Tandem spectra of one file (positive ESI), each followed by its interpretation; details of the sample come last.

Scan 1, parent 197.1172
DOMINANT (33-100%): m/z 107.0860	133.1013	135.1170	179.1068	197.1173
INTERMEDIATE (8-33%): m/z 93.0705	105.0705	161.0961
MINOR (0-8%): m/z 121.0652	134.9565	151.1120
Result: Putatively Loliolide (C11H16O3, [M+H]+): CC1(C)CC(O)CC2(C)OC(=O)C=C12. Eluted at 103 s.
Fragment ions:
- 93.0705 = C7H9+
- 105.0705 = C8H9+
- 107.0860 = C8H11+
- 121.0652 = C8H9O+
- 135.1170 = C10H15+
- 151.1120 = C10H15O+
- 161.0961 = C11H13O+
- 179.1068 = C11H15O2+
- 197.1173 = C11H17O3+ (precursor)

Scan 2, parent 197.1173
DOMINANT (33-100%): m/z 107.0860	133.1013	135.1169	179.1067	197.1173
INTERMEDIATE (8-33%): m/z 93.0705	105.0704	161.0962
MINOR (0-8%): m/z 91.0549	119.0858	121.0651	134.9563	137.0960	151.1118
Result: [M+H]+ of Loliolide (C11H16O3); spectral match. CC1(C)CC(O)CC2(C)OC(=O)C=C12. Eluted at 101 s.
Fragment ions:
- 91.0549 = C7H7+
- 93.0705 = C7H9+
- 105.0704 = C8H9+
- 107.0860 = C8H11+
- 119.0858 = C9H11+
- 121.0651 = C8H9O+
- 135.1169 = C10H15+
- 137.0960 = C9H13O+
- 151.1118 = C10H15O+
- 161.0962 = C11H13O+
- 179.1067 = C11H15O2+
- 197.1173 = C11H17O3+ (precursor)

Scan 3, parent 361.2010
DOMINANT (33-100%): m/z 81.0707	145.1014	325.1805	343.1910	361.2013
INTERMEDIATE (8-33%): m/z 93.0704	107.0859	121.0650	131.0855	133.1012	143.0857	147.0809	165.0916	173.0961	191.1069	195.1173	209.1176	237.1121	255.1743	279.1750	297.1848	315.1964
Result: Ion formula C21H29O5+; adduct and structure open. Eluted at 109 s.
Fragment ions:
- 81.0707 = C6H9+
- 93.0704 = C7H9+
- 107.0859 = C8H11+
- 121.0650 = C8H9O+
- 131.0855 = C10H11+
- 143.0857 = C11H11+
- 145.1014 = C11H13+
- 147.0809 = C10H11O+
- 165.0916 = C10H13O2+
- 173.0961 = C12H13O+
- 191.1069 = C12H15O2+
- 195.1173 = C15H15+
- 209.1176 = C12H17O3+
- 237.1121 = C13H17O4+
- 255.1743 = C18H23O+
- 279.1750 = C20H23O+
- 297.1848 = C20H25O2+
- 315.1964 = C20H27O3+
- 325.1805 = C21H25O3+
- 343.1910 = C21H27O4+
- 361.2013 = C21H29O5+ (precursor)

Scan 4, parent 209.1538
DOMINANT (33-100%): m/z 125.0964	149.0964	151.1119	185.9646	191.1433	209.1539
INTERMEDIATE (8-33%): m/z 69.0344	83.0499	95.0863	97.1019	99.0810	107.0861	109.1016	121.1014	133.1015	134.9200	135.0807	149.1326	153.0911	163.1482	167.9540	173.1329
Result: Ion formula C13H21O2+; adduct and structure open. Eluted at 86 s.
Fragment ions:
- 69.0344 = C4H5O+
- 83.0499 = C5H7O+
- 95.0863 = C7H11+
- 97.1019 = C7H13+
- 99.0810 = C6H11O+
- 107.0861 = C8H11+
- 109.1016 = C8H13+
- 125.0964 = C8H13O+
- 135.0807 = C9H11O+
- 149.0964 = C10H13O+
- 149.1326 = C11H17+
- 151.1119 = C10H15O+
- 153.0911 = C9H13O2+
- 163.1482 = C12H19+
- 173.1329 = C13H17+
- 191.1433 = C13H19O+
- 209.1539 = C13H21O2+ (precursor)

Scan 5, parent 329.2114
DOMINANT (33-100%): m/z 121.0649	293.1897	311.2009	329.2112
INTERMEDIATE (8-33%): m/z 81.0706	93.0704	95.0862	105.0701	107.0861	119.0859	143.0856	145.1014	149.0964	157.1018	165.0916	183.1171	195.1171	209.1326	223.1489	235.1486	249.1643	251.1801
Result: Ion formula C21H29O3+; adduct and structure open. Eluted at 128 s.
Fragment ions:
- 81.0706 = C6H9+
- 93.0704 = C7H9+
- 95.0862 = C7H11+
- 105.0701 = C8H9+
- 107.0861 = C8H11+
- 119.0859 = C9H11+
- 121.0649 = C8H9O+
- 143.0856 = C11H11+
- 145.1014 = C11H13+
- 149.0964 = C10H13O+
- 157.1018 = C12H13+
- 165.0916 = C10H13O2+
- 183.1171 = C14H15+
- 195.1171 = C15H15+
- 209.1326 = C16H17+
- 223.1489 = C17H19+
- 235.1486 = C18H19+
- 249.1643 = C19H21+
- 251.1801 = C19H23+
- 293.1897 = C21H25O+
- 311.2009 = C21H27O2+
- 329.2112 = C21H29O3+ (precursor)

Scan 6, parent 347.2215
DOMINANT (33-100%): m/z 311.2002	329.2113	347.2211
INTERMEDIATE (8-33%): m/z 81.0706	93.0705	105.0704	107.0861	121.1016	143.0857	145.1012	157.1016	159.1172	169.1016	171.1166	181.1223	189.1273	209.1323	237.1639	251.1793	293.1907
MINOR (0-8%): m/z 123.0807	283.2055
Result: Ion formula C21H31O4+; adduct and structure open. Eluted at 128 s.
Fragment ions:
- 81.0706 = C6H9+
- 93.0705 = C7H9+
- 105.0704 = C8H9+
- 107.0861 = C8H11+
- 123.0807 = C8H11O+
- 143.0857 = C11H11+
- 145.1012 = C11H13+
- 157.1016 = C12H13+
- 159.1172 = C12H15+
- 169.1016 = C13H13+
- 171.1166 = C13H15+
- 181.1223 = C11H17O2+
- 189.1273 = C13H17O+
- 237.1639 = C18H21+
- 251.1793 = C19H23+
- 283.2055 = C20H27O+
- 293.1907 = C21H25O+
- 311.2002 = C21H27O2+
- 329.2113 = C21H29O3+
- 347.2211 = C21H31O4+ (precursor)

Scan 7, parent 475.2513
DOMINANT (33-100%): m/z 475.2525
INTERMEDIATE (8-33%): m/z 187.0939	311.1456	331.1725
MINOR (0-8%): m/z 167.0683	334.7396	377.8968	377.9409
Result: No annotation. Eluted at 95 s.

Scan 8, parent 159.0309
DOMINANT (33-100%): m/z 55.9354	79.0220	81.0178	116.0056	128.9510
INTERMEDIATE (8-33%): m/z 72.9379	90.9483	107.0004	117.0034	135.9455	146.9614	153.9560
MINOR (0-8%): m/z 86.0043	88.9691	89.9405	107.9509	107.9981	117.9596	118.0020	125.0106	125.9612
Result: No confident match or formula. Eluted at 93 s.

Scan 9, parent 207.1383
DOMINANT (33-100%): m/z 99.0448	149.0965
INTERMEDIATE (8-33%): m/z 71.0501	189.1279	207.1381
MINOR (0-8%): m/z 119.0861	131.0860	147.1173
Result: Ion formula C13H19O2+; adduct and structure open. Eluted at 127 s.
Fragment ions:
- 71.0501 = C4H7O+
- 99.0448 = C5H7O2+
- 119.0861 = C9H11+
- 131.0860 = C10H11+
- 147.1173 = C11H15+
- 149.0965 = C10H13O+
- 189.1279 = C13H17O+
- 207.1381 = C13H19O2+ (precursor)

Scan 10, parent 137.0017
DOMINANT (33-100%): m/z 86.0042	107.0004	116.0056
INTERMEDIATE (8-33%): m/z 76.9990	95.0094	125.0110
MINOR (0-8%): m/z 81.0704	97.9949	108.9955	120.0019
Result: Unknown. Eluted at 94 s.

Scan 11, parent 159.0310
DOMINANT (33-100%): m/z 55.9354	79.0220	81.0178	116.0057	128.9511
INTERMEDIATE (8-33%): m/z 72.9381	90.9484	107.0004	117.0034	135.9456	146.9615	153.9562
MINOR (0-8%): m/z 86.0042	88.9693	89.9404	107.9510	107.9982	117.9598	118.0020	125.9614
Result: No annotation. Eluted at 86 s.

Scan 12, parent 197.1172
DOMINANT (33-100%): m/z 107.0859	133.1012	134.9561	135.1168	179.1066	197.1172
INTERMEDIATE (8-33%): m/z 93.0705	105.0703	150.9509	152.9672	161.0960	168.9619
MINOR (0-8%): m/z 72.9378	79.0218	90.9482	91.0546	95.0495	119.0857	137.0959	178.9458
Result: Tentative: Loliolide (C11H16O3, [M+H]+), C1C(O)CC2(C)OC(=O)C=C2C1(C)C, or a close isomer. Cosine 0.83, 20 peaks. Eluted at 106 s.
Fragment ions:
- 91.0546 = C7H7+
- 93.0705 = C7H9+
- 95.0495 = C6H7O+
- 105.0703 = C8H9+
- 107.0859 = C8H11+
- 119.0857 = C9H11+
- 135.1168 = C10H15+
- 137.0959 = C9H13O+
- 161.0960 = C11H13O+
- 179.1066 = C11H15O2+
- 197.1172 = C11H17O3+ (precursor)

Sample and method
Source: Marsdenia verrucosa
MS platform: Q Exactive
This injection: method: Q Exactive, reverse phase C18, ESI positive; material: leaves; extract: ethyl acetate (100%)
Data set: sdiv ecometabolomics toydataset
MassIVE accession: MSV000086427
